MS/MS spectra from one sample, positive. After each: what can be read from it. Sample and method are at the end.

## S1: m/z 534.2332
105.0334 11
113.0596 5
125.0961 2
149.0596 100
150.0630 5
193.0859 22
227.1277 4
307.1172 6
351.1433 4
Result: Ion C27H36NO10+, likely [M+NH4]+ of C27H32O10; structure open. Class: Benzene and substituted derivatives. RT 6.4 min.
Annotated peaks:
105.0334 C7H5O+
113.0596 C6H9O2+
149.0596 C9H9O2+
193.0859 C11H13O3+
307.1172 C16H19O6+
Ranked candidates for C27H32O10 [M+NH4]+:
O=C(CCCC(=O)OCCOCCOC(=O)c1ccccc1)OCCOCCOC(=O)c1ccccc1 (in silico) (0.17)
CC(CC(=O)OCCOCCOC(=O)c1ccccc1)C(=O)OCCOCCOC(=O)c1ccccc1 (in silico) (0.03)
other (0.80)

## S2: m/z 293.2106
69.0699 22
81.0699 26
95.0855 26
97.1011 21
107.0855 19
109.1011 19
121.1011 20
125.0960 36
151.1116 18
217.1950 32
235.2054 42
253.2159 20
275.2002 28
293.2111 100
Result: The ion is C18H29O3+. RT 6.4 min.
Annotated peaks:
69.0699 C5H9+
81.0699 C6H9+
95.0855 C7H11+
97.1011 C7H13+
107.0855 C8H11+
109.1011 C8H13+
121.1011 C9H13+
125.0960 C8H13O+
151.1116 C10H15O+
217.1950 C16H25+
235.2054 C16H27O+
275.2002 C18H27O2+
293.2111 C18H29O3+ precursor

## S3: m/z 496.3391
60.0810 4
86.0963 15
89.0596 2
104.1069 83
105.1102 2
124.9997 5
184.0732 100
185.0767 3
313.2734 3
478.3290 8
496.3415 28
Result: LPC 16:0, C24H50NO7P, [M+H]+; lysophosphatidylcholine by its class-specific fragments. Branching and the place of the chain on the backbone are not determined. RT 6.4 min.
Annotated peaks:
60.0810 C3H10N+
86.0963 C5H12N+
104.1069 C5H14NO+
124.9997 C2H6O4P+
184.0732 C5H15NO4P+
478.3290 C24H49NO6P+
496.3415 C24H51NO7P+ precursor

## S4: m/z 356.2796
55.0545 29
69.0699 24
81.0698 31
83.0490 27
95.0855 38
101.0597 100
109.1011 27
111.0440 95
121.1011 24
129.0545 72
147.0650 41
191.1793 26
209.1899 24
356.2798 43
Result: The ion is C20H38NO4+. RT 6.4 min.
Annotated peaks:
55.0545 C4H7+
69.0699 C5H9+
81.0698 C6H9+
83.0490 C5H7O+
95.0855 C7H11+
101.0597 C5H9O2+
109.1011 C8H13+
111.0440 C6H7O2+
121.1011 C9H13+
129.0545 C6H9O3+
147.0650 C6H11O4+
191.1793 C14H23+
209.1899 C14H25O+
356.2798 C20H38NO4+ precursor

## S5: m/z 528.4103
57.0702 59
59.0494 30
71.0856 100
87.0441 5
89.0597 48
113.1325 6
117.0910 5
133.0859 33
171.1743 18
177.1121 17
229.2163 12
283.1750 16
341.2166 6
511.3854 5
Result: Ion C26H58NO9+, likely [M+NH4]+ of C26H54O9; structure open. Class: Organooxygen compounds. RT 6.4 min.
Annotated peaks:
57.0702 C4H9+
59.0494 C3H7O+
71.0856 C5H11+
87.0441 C4H7O2+
89.0597 C4H9O2+
113.1325 C8H17+
117.0910 C6H13O2+
133.0859 C6H13O3+
171.1743 C11H23O+
177.1121 C8H17O4+
229.2163 C14H29O2+
283.1750 C12H27O7+
341.2166 C15H33O8+
511.3854 C26H55O9+
Ranked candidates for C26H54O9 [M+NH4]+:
CCCCCCCCOCC(C)OCC(C)OCCOCCOCCOCCOCCOCCO (in silico) (0.11)
CCCCCCCCCCOCCOCCOCCOCCOCCOCCOCCOCCO (0.03)
CCCCC(CC)COCC(C)OCC(C)OCCOCCOCCOCCOCCOCCO (in silico) (0.03)
other (0.83)

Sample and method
Source given for the study: built environment
Mass spectrometer: Q Exactive
Preparation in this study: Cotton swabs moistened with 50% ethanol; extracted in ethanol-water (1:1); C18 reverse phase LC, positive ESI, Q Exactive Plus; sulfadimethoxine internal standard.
Sample: setting: office building; extract: 50% ethanol; material: metal surface swab; method: C18 positive ESI Q Exactive Plus; surface location: stair_handrail
Dataset: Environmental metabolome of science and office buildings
